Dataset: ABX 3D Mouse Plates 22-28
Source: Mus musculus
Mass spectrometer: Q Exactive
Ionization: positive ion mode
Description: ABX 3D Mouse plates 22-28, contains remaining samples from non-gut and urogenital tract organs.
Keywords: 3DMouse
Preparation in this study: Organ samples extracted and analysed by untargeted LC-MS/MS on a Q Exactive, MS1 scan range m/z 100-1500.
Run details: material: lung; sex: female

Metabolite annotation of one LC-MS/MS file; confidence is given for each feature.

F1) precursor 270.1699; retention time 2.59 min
60.0449|32(C2H6NO+) 69.0701|25(C5H9+) 70.0654|29(C4H8N+) 74.0753|13 88.0393|125(C3H6NO2+) 106.1011|15 182.1538|65(C11H20NO+ loss of C3H4O3) 188.8841|15 210.1479|29 215.9153|17 224.1650|143(C13H22NO2+ loss of CH2O2) 228.1595|28(C12H22NO3+ loss of C2H2O) 270.1696|999(C14H24NO4+ (precursor))
Result: Ion formula C14H24NO4+; adduct and structure open. (p = 0.99).
Structure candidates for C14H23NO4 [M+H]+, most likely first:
- CC(C)=CCCC(C)=CCNC(CC(=O)O)C(=O)O, p=0.24
- CCCCCC=CC=CCNC(CC(=O)O)C(=O)O, p=0.15
- CC1C(N(CC(=O)O)CC(=O)O)CC2CC1C2(C)C, p=0.04
- not listed, p=0.57

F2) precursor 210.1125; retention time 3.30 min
69.0703|44(C5H9+) 81.0705|53(C6H9+) 84.9097|45 84.9598|60 85.0135|44 126.0547|51(C6H8NO2+ loss of C5H8O) 135.0806|48(C9H11O+ loss of C2H5NO2) 136.1115|67(C9H14N+ loss of C2H2O3) 151.0385|51(C8H7O3+ loss of C3H9N) 154.0499|999(C7H8NO3+ loss of C4H8) 164.1071|367(C10H14NO+ loss of CH2O2) 182.1175|94(C10H16NO2+ loss of CO) 186.9646|245 210.1128|290(C11H16NO3+ (precursor))
Result: Ion formula C11H16NO3+; adduct and structure open. (p = 0.99)

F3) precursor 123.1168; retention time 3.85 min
57.0704|89(C4H9+ loss of C5H6) 67.0546|120(C5H7+ loss of C4H8) 79.0544|56(C6H7+ loss of C3H8) 81.0701|999(C6H9+ loss of C3H6) 95.0856|157(C7H11+ loss of C2H4) 123.1168|634(C9H15+ (precursor))
Result: Ion formula C9H15+; adduct and structure open. (p = 1.00)

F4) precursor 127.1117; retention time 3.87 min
67.0546|224(C5H7+ loss of C3H8O) 69.0702|341(C5H9+ loss of C3H6O) 71.0495|72(C4H7O+ loss of C4H8) 81.0701|60(C6H9+ loss of C2H6O) 109.1012|999(C8H13+ loss of H2O) 110.1046|57 127.1118|40(C8H15O+ (precursor))
Result: Ion formula C8H15O+; adduct and structure open. (p = 1.00)

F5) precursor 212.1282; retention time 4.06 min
96.0444|314(C5H6NO+) 124.0759|45(C7H10NO+ loss of C4H8O2) 138.1275|180(C9H16N+ loss of C2H2O3) 166.1228|999(C10H16NO+ loss of CH2O2) 212.1285|261(C11H18NO3+ (precursor))
Result: Ion formula C11H18NO3+; adduct and structure open. (p = 1.00)

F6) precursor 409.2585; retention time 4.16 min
57.0338|70(C3H5O+) 71.0860|999(C5H11+) 78.9927|72 81.0702|131(C6H9+) 91.0544|289(C7H7+) 99.0807|615(C6H11O+) 105.0698|101(C8H9+) 109.0650|97(C7H9O+) 117.0700|316(C9H9+) 129.0549|170(C6H9O3+) 129.0700|147(C10H9+) 131.0858|111(C10H11+) 155.0858|119(C12H11+) 157.1016|479(C12H13+) 159.1171|101(C12H15+) 173.1178|112(C9H17O3+) 173.1323|177(C13H17+) 183.1171|307(C14H15+) 185.0965|568(C13H13O+) 199.1135|84 201.1271|651(C14H17O+) 233.1524|83 271.1271|77 273.1850|107(C18H25O2+) 299.2010|142(C20H27O2+) 317.2115|149(C20H29O3+ loss of C3H8O3) 373.2388|86(C23H33O4+ loss of 2 H2O) 409.2614|269(C23H37O6+ (precursor))
Result: Ion formula C23H37O6+; adduct and structure open. Class: Fatty Acyls. (p = 1.00)

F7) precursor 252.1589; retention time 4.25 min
55.0184|64(C3H3O+) 81.0703|31(C6H9+) 83.0859|41(C6H11+) 95.0492|37(C6H7O+) 96.0806|43(C6H10N+) 111.0806|305(C7H11O+) 142.0867|59(C7H12NO2+) 206.1537|136(C13H20NO+ loss of CH2O2) 234.1493|53(C14H20NO2+ loss of H2O) 236.9785|33 252.1594|999(C14H22NO3+ (precursor))
Result: Likely formula C14H21NO3 ([M+H]+, ion C14H22NO3+). (p = 0.81)

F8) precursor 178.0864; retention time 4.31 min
58.0657|63(C3H8N+) 79.0544|36(C6H7+ loss of C4H5NO2) 84.9378|46 88.0214|45 91.0543|59(C7H7+ loss of C3H5NO2) 93.0699|93(C7H9+ loss of C3H3NO2) 95.0496|36(C6H7O+ loss of C4H5NO) 102.9483|35 107.0732|34 117.0698|44(C9H9+ loss of CH3NO2) 118.0648|36(C8H8N+ loss of C2H4O2) 119.0492|229(C8H7O+ loss of C2H5NO) 119.0860|46(C9H11+ loss of CHNO2) 120.0807|142(C8H10N+ loss of C2H2O2) 121.0649|104(C8H9O+ loss of C2H3NO) 131.0864|34 132.9594|49 133.1017|37 134.0600|65(C8H8NO+ loss of C2H4O) 135.0679|64(C8H9NO+•) 137.9638|38 140.9513|54 142.9675|37 146.0602|105(C9H8NO+ loss of CH4O) 148.0757|522(C9H10NO+ loss of CH2O) 150.0911|53(C9H12NO+ loss of CO) 155.9752|293 178.0863|999(C10H12NO2+ (precursor))
Result: Ion formula C10H12NO2+; adduct and structure open. (p = 0.94)

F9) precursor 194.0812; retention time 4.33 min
58.0657|142(C3H8N+) 79.0546|51(C6H7+) 135.0441|583(C8H7O2+ loss of C2H5NO) 162.0551|999(C9H8NO2+ loss of CH4O) 180.0656|108(C9H10NO3+ loss of CH2) 194.0806|69(C10H12NO3+ (precursor))
Result: Likely formula C10H11NO3 ([M+H]+, ion C10H12NO3+). (p = 0.83)

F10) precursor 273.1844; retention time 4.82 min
71.0490|52(C4H7O+) 84.9600|128 105.0694|87(C8H9+) 109.0650|128(C7H9O+) 111.0908|55 119.0856|65(C9H11+) 121.0282|54(C7H5O2+) 153.0373|74 157.1013|122(C12H13+) 161.0968|86(C11H13O+) 195.8547|61 203.1056|152 213.1636|337(C16H21+ loss of C2H4O2) 231.1743|352(C16H23O+ loss of C2H2O) 232.9269|61 273.1844|999(C18H25O2+ (precursor))
Result: Ion formula C18H25O2+; adduct and structure open. (p = 0.98)

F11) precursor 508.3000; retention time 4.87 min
86.0965|189(C5H12N+) 104.1069|674(C5H14NO+) 184.0733|999(C5H15NO4P+) 508.3022|44(C24H47NO8P+ (precursor))
Result: Ion formula C24H47NO8P+; adduct and structure open. Class: Glycerophospholipids. (p = 0.94)

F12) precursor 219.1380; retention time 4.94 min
79.0544|54(C6H7+) 81.0702|55(C6H9+) 85.0284|68(C4H5O2+) 91.0544|46(C7H7+) 93.0698|65(C7H9+) 105.0697|44(C8H9+) 107.0854|56(C8H11+) 117.0699|42(C9H9+) 121.1014|603(C9H13+ loss of C5H6O2) 125.0599|91(C7H9O2+ loss of C7H10) 131.0854|82(C10H11+ loss of C4H8O2) 135.1167|51(C10H15+ loss of C4H4O2) 145.1012|192(C11H13+ loss of C3H6O2) 159.1170|153(C12H15+ loss of C2H4O2) 173.1328|54(C13H17+ loss of CH2O2) 183.1149|47 201.1269|77(C14H17O+ loss of H2O) 219.1382|999(C14H19O2+ (precursor))
Result: Ion formula C14H19O2+; adduct and structure open. (p = 1.00)

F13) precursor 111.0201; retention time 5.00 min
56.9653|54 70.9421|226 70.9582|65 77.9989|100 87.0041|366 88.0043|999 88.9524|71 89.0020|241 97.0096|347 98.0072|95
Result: No confident match or formula.

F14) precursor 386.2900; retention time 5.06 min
85.0285|856(C4H5O2+) 105.0700|999(C8H9+) 109.1017|43(C8H13+) 282.9350|43 386.2893|507(C21H40NO5+ (precursor))
Result: [M+H]+ of CAR 14:1;O, C21H39NO5 (rule-based lipid annotation).

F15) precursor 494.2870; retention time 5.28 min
57.0705|187(C4H9+) 62.0606|93(C2H8NO+) 67.0547|189(C5H7+) 81.0702|262(C6H9+) 93.0705|42(C7H9+) 95.0857|229(C7H11+) 109.1012|267(C8H13+) 119.0859|49(C9H11+) 121.1014|78(C9H13+) 123.1170|75(C9H15+) 127.1119|227(C8H15O+) 135.1171|165(C10H15+) 153.1275|176(C10H17O+) 155.0112|52(C3H8O5P+) 169.1227|250(C10H17O2+) 211.1387|45 261.2214|67(C18H29O+) 279.2316|428(C18H31O2+) 353.2692|999(C21H37O4+) 354.2731|84 361.1697|42 433.2369|226(C21H38O7P+ loss of C2H7NO) 447.7747|59
Result: Ion formula C23H45NO8P+; adduct and structure open. (p = 0.99)

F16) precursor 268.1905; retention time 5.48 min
52.9544|38 54.0802|34 55.0184|61(C3H3O+) 55.0547|54(C4H7+) 69.0703|49(C5H9+) 81.0701|62(C6H9+) 95.0854|67(C7H11+) 96.0447|49(C5H6NO+) 111.0807|192(C7H11O+) 220.9067|44 221.9065|77 222.1854|642(C14H24NO+ loss of CH2O2) 268.1911|999(C15H26NO3+ (precursor))
Result: Likely formula C15H25NO3 ([M+H]+, ion C15H26NO3+). Class: Carboxylic acids and derivatives. (p = 0.81)

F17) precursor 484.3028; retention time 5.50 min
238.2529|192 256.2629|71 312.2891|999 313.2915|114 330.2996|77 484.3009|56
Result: Unknown.

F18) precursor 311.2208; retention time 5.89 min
54.0289|44 55.0548|178(C4H7+) 57.0340|76 57.0702|73(C4H9+) 67.0546|211(C5H7+) 69.0702|222(C5H9+) 71.0858|123(C5H11+) 81.0700|220(C6H9+) 83.0858|318(C6H11+) 93.0702|60(C7H9+) 95.0857|199(C7H11+) 97.1012|243(C7H13+) 99.0804|63(C6H11O+) 107.0859|87(C8H11+) 109.1007|84(C8H13+) 116.9720|53 121.1016|87(C9H13+) 123.1168|52(C9H15+) 125.0597|74(C7H9O2+) 128.0818|52 135.1170|114(C10H15+) 293.2104|999(C18H29O3+ loss of H2O)
Result: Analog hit: 8-hydroxy-8-(3-octyloxiran-2-yl)octanoic acid | CCCCCCCCC1OC1C(O)CCCCCCC(=O)O | [M+H-H2O]+ | delta +13.9793 | +O -H2. That gives C18H31O4+. The scaffold is a hypothesis.

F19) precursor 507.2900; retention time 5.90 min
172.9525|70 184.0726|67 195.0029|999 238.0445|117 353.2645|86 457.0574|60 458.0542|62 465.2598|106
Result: No annotation.

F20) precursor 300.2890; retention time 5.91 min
56.0499|130(C3H6N+) 57.0704|47(C4H9+) 67.0547|97(C5H7+) 69.0702|41(C5H9+) 71.0857|54(C5H11+) 81.0701|128(C6H9+) 85.0285|132(C4H5O2+) 93.0699|130(C7H9+) 95.0857|95(C7H11+) 109.1012|59(C8H13+) 143.0854|54 159.0656|228 252.2691|147(C17H34N+ loss of CH4O2) 264.2697|45(C18H34N+ loss of 2 H2O) 282.2788|999(C18H36NO+ loss of H2O) 283.2817|97
Result: Likely formula C18H37NO2 ([M+H]+, ion C18H38NO2+). (p = 0.94)

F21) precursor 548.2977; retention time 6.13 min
55.0549|49(C4H7+) 57.0340|63(C3H5O+) 67.0547|225(C5H7+) 69.0704|75(C5H9+) 79.0545|77(C6H7+) 81.0701|294(C6H9+) 83.0859|60(C6H11+) 86.0965|62(C5H12N+) 88.0281|51 88.0394|231(C3H6NO2+) 91.0543|48(C7H7+) 93.0701|190(C7H9+) 95.0856|274(C7H11+) 106.0499|96(C3H8NO3+) 107.0860|106(C8H11+) 109.1012|66(C8H13+) 121.1011|64(C9H13+) 184.0733|503(C5H15NO4P+) 185.0773|102 197.1847|46 232.7921|46 344.3152|45(C20H42NO3+) 363.2903|999(C23H39O3+) 364.2930|113
Result: [M+H]+ of LPS 20:3, C26H46NO9P. (p = 0.93)

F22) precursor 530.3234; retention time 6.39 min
57.0339|49(C3H5O+) 67.0545|180(C5H7+) 69.0702|49(C5H9+) 72.0450|46(C3H6NO+) 79.0544|75(C6H7+) 81.0701|226(C6H9+) 83.0858|41(C6H11+) 91.0544|83(C7H7+) 93.0700|66(C7H9+) 95.0857|156(C7H11+) 104.1070|232(C5H14NO+) 105.0700|67(C8H9+) 107.0854|85(C8H11+) 119.0858|53(C9H11+) 121.1013|57(C9H13+) 135.1174|40(C10H15+) 184.0724|62(C5H15NO4P+) 254.2576|44 389.3047|999(C25H41O3+) 390.3090|56 462.6586|43
Result: Ion formula C27H49NO7P+; adduct and structure open. (p = 1.00)
